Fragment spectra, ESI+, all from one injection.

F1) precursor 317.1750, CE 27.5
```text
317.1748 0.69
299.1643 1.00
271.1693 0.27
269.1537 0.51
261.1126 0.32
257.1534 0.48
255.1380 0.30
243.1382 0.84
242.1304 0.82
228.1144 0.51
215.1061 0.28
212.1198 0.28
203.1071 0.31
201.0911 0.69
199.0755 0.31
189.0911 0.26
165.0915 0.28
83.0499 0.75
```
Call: Ion formula C19H25O4+; adduct and structure open.
Assigned peaks: 83.0499 C5H7O+ | 165.0915 C10H13O2+ (C9H12O2 lost) | 189.0911 C12H13O2+ (C7H12O2 lost) | 199.0755 C13H11O2+ (C6H14O2 lost) | 201.0911 C13H13O2+ (C6H12O2 lost) | 203.1071 C13H15O2+ (C6H10O2 lost) | 212.1198 C15H16O+• | 228.1144 C15H16O2+• | 242.1304 C16H18O2+• | 243.1382 C16H19O2+ (C3H6O2 lost) | 255.1380 C17H19O2+ (C2H6O2 lost) | 257.1534 C17H21O2+ (C2H4O2 lost) | 261.1126 C15H17O4+ (C4H8 lost) | 269.1537 C18H21O2+ (CH4O2 lost) | 271.1693 C18H23O2+ (CH2O2 lost) | 299.1643 C19H23O3+ (H2O lost) | 317.1748 C19H25O4+ precursor

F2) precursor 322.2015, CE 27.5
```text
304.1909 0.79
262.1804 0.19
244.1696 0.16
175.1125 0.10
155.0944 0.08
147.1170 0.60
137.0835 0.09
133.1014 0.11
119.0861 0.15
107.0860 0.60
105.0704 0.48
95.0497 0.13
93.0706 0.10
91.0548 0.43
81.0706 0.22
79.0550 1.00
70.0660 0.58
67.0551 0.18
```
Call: Ion C18H28NO4+, likely [M+H]+ of C18H27NO4; structure open.
Assigned peaks: 67.0551 C5H7+ | 70.0660 C4H8N+ | 79.0550 C6H7+ | 81.0706 C6H9+ | 91.0548 C7H7+ | 93.0706 C7H9+ | 95.0497 C6H7O+ | 105.0704 C8H9+ | 107.0860 C8H11+ | 119.0861 C9H11+ | 133.1014 C10H13+ (C8H15NO4 lost) | 147.1170 C11H15+ (C7H13NO4 lost) | 175.1125 C12H15O+ (C6H13NO3 lost) | 244.1696 C16H22NO+ (C2H6O3 lost) | 262.1804 C16H24NO2+ (C2H4O2 lost) | 304.1909 C18H26NO3+ (H2O lost)

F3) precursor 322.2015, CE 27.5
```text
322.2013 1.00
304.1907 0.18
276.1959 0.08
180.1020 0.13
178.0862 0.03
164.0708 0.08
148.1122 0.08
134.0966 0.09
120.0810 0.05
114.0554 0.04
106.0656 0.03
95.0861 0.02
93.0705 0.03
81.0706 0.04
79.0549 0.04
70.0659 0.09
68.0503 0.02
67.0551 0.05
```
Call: Ion formula C18H28NO4+; adduct and structure open.
Assigned peaks: 67.0551 C5H7+ | 68.0503 C4H6N+ | 70.0659 C4H8N+ | 79.0549 C6H7+ | 81.0706 C6H9+ | 93.0705 C7H9+ | 95.0861 C7H11+ | 106.0656 C7H8N+ | 114.0554 C5H8NO2+ | 120.0810 C8H10N+ | 134.0966 C9H12N+ (C9H16O4 lost) | 148.1122 C10H14N+ (C8H14O4 lost) | 164.0708 C9H10NO2+ (C9H18O2 lost) | 178.0862 C10H12NO2+ (C8H16O2 lost) | 180.1020 C10H14NO2+ (C8H14O2 lost) | 276.1959 C17H26NO2+ (CH2O2 lost) | 304.1907 C18H26NO3+ (H2O lost) | 322.2013 C18H28NO4+ precursor

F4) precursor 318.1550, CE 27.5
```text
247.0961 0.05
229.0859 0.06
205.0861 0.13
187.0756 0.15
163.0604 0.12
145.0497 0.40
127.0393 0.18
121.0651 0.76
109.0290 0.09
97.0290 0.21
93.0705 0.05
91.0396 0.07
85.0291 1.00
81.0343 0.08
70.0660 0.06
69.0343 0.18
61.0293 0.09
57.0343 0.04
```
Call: Ion formula C14H24NO7+; adduct and structure open. Class: Organooxygen compounds.
Assigned peaks: 57.0343 C3H5O+ | 61.0293 C2H5O2+ | 69.0343 C4H5O+ | 81.0343 C5H5O+ | 85.0291 C4H5O2+ | 91.0396 C3H7O3+ | 93.0705 C7H9+ | 97.0290 C5H5O2+ | 109.0290 C6H5O2+ | 121.0651 C8H9O+ (C6H15NO6 lost) | 127.0393 C6H7O3+ (C8H17NO4 lost) | 145.0497 C6H9O4+ (C8H15NO3 lost) | 163.0604 C6H11O5+ (C8H13NO2 lost) | 187.0756 C12H11O2+ (C2H13NO5 lost) | 205.0861 C12H13O3+ (C2H11NO4 lost) | 229.0859 C14H13O3+ (H11NO4 lost)

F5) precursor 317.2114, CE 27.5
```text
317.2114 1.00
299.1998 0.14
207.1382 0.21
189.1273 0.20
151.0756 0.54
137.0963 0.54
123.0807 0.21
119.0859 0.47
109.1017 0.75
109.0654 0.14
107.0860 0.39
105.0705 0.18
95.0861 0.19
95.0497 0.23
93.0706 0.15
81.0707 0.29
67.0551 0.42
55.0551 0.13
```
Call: Ion C20H29O3+, likely [M+H]+ of C20H28O3; structure open.
Assigned peaks: 55.0551 C4H7+ | 67.0551 C5H7+ | 81.0707 C6H9+ | 93.0706 C7H9+ | 95.0497 C6H7O+ | 95.0861 C7H11+ | 105.0705 C8H9+ | 107.0860 C8H11+ | 109.0654 C7H9O+ | 109.1017 C8H13+ | 119.0859 C9H11+ (C11H18O3 lost) | 123.0807 C8H11O+ (C12H18O2 lost) | 137.0963 C9H13O+ (C11H16O2 lost) | 151.0756 C9H11O2+ (C11H18O lost) | 189.1273 C13H17O+ (C7H12O2 lost) | 207.1382 C13H19O2+ (C7H10O lost) | 317.2114 C20H29O3+ precursor
Chance of each structure for C20H28O3 [M+H]+: hydroxyretinoate, CC(C=CC1=C(C)C(O)CCC1(C)C)=CC=CC(C)=CC(=O)O 0.18 | CC(C=CC1=C(C)C(=O)C(O)CC1(C)C)=CC=CC(C)=CCO 0.07 | CC(C=CC=C(C)C=CC(=O)C1(C)CC(O)CC1(C)C)=CC=O 0.05 | CC(C=CC=C(C)C=CC12OC1(C)CC(O)CC2(C)C)=CC=O (in silico) 0.03 | other 0.67

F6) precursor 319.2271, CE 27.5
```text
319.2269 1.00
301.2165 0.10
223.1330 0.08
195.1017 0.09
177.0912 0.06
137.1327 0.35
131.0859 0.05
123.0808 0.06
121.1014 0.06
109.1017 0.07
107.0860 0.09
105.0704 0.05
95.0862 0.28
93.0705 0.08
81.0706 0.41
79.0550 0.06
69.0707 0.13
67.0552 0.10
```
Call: Ion C20H31O3+, likely [M+H]+ of C20H30O3; structure open.
Assigned peaks: 67.0552 C5H7+ | 69.0707 C5H9+ | 79.0550 C6H7+ | 81.0706 C6H9+ | 93.0705 C7H9+ | 95.0862 C7H11+ | 105.0704 C8H9+ | 107.0860 C8H11+ | 109.1017 C8H13+ | 121.1014 C9H13+ (C11H18O3 lost) | 123.0808 C8H11O+ (C12H20O2 lost) | 131.0859 C10H11+ (C10H20O3 lost) | 137.1327 C10H17+ (C10H14O3 lost) | 177.0912 C11H13O2+ (C9H18O lost) | 195.1017 C11H15O3+ (C9H16 lost) | 223.1330 C13H19O3+ (C7H12 lost) | 301.2165 C20H29O2+ (H2O lost) | 319.2269 C20H31O3+ precursor

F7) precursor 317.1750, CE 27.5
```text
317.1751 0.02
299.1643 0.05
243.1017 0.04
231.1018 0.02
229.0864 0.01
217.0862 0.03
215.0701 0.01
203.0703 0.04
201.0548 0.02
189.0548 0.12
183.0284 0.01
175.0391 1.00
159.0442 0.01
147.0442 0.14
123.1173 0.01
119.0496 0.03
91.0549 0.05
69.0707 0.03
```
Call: Ion C19H25O4+, likely [M+H]+ of C19H24O4; structure open.
Assigned peaks: 91.0549 C7H7+ | 147.0442 C9H7O2+ (C10H18O2 lost) | 175.0391 C10H7O3+ (C9H18O lost) | 189.0548 C11H9O3+ (C8H16O lost) | 299.1643 C19H23O3+ (H2O lost) | 317.1751 C19H25O4+ precursor

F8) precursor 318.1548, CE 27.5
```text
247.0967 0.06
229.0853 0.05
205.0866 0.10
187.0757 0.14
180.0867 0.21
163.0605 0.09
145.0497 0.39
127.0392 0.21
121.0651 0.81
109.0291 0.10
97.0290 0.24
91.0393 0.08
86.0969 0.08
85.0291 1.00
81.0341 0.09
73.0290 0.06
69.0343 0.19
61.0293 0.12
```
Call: Ion formula C14H24NO7+; adduct and structure open. Class: Organooxygen compounds.
Assigned peaks: 61.0293 C2H5O2+ | 69.0343 C4H5O+ | 73.0290 C3H5O2+ | 81.0341 C5H5O+ | 85.0291 C4H5O2+ | 91.0393 C3H7O3+ | 97.0290 C5H5O2+ | 109.0291 C6H5O2+ | 121.0651 C8H9O+ (C6H15NO6 lost) | 127.0392 C6H7O3+ (C8H17NO4 lost) | 145.0497 C6H9O4+ (C8H15NO3 lost) | 163.0605 C6H11O5+ (C8H13NO2 lost) | 180.0867 C6H14NO5+ (C8H10O2 lost) | 187.0757 C12H11O2+ (C2H13NO5 lost) | 205.0866 C12H13O3+ (C2H11NO4 lost) | 247.0967 C14H15O4+ (H9NO3 lost)

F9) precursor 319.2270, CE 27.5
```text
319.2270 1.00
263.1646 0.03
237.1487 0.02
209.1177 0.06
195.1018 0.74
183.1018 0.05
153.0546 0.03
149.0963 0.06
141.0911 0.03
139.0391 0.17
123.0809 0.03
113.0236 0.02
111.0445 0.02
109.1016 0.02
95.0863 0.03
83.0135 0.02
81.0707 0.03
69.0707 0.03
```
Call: Ion C20H31O3+, likely [M+H]+ of C20H30O3; structure open.
Assigned peaks: 81.0707 C6H9+ | 95.0863 C7H11+ | 139.0391 C7H7O3+ (C13H24 lost) | 141.0911 C8H13O2+ (C12H18O lost) | 149.0963 C10H13O+ (C10H18O2 lost) | 183.1018 C10H15O3+ (C10H16 lost) | 195.1018 C11H15O3+ (C9H16 lost) | 209.1177 C12H17O3+ (C8H14 lost) | 263.1646 C16H23O3+ (C4H8 lost) | 319.2270 C20H31O3+ precursor

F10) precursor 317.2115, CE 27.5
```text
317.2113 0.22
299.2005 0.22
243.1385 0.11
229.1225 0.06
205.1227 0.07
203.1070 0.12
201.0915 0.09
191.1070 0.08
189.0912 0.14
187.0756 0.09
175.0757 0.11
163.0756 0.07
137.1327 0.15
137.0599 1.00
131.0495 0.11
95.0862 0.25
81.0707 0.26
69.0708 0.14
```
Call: Ion formula C20H29O3+; adduct and structure open.
Assigned peaks: 69.0708 C5H9+ | 81.0707 C6H9+ | 95.0862 C7H11+ | 131.0495 C9H7O+ (C11H22O2 lost) | 137.0599 C8H9O2+ (C12H20O lost) | 137.1327 C10H17+ (C10H12O3 lost) | 163.0756 C10H11O2+ (C10H18O lost) | 175.0757 C11H11O2+ (C9H18O lost) | 187.0756 C12H11O2+ (C8H18O lost) | 189.0912 C12H13O2+ (C8H16O lost) | 191.1070 C12H15O2+ (C8H14O lost) | 201.0915 C13H13O2+ (C7H16O lost) | 203.1070 C13H15O2+ (C7H14O lost) | 205.1227 C13H17O2+ (C7H12O lost) | 229.1225 C15H17O2+ (C5H12O lost) | 243.1385 C16H19O2+ (C4H10O lost) | 299.2005 C20H27O2+ (H2O lost) | 317.2113 C20H29O3+ precursor

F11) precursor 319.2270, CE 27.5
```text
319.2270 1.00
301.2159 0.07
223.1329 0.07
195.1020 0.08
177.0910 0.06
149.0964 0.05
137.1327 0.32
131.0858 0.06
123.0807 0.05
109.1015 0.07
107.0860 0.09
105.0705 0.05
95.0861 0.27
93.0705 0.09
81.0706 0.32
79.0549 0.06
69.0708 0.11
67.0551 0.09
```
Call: Ion C20H31O3+, likely [M+H]+ of C20H30O3; structure open.
Assigned peaks: 67.0551 C5H7+ | 69.0708 C5H9+ | 79.0549 C6H7+ | 81.0706 C6H9+ | 93.0705 C7H9+ | 95.0861 C7H11+ | 105.0705 C8H9+ | 107.0860 C8H11+ | 109.1015 C8H13+ | 123.0807 C8H11O+ (C12H20O2 lost) | 131.0858 C10H11+ (C10H20O3 lost) | 137.1327 C10H17+ (C10H14O3 lost) | 149.0964 C10H13O+ (C10H18O2 lost) | 177.0910 C11H13O2+ (C9H18O lost) | 195.1020 C11H15O3+ (C9H16 lost) | 223.1329 C13H19O3+ (C7H12 lost) | 301.2159 C20H29O2+ (H2O lost) | 319.2270 C20H31O3+ precursor
Chance of each structure for C20H30O3 [M+H]+: CC1(C)CCCC2(C)C1CCC1(C)OC(C(C=O)=CC=O)CC12 0.20 | Coronarin D, C=C1CCC2C(C)(C)CCCC2(C)C1CC=C1CC(O)OC1=O 0.04 | isocoronarin D, C=C1CCC2C(C)(C)CCCC2(C)C1CC=C1C(=O)OCC1O 0.04 | other 0.72

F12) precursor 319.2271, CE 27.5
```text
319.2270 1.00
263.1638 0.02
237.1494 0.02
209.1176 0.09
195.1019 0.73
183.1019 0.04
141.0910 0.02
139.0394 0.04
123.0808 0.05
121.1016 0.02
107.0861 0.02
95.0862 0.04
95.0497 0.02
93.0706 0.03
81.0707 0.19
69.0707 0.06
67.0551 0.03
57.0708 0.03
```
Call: Ion C20H31O3+, likely [M+H]+ of C20H30O3; structure open.
Assigned peaks: 67.0551 C5H7+ | 69.0707 C5H9+ | 81.0707 C6H9+ | 95.0862 C7H11+ | 123.0808 C8H11O+ (C12H20O2 lost) | 139.0394 C7H7O3+ (C13H24 lost) | 183.1019 C10H15O3+ (C10H16 lost) | 195.1019 C11H15O3+ (C9H16 lost) | 209.1176 C12H17O3+ (C8H14 lost) | 319.2270 C20H31O3+ precursor

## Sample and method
Study organism: Zanthoxylum armatum
MS platform: Q Exactive
Project: Reference metabolome of Zanthoxylum armatum, several tissues, redundant spectra removed
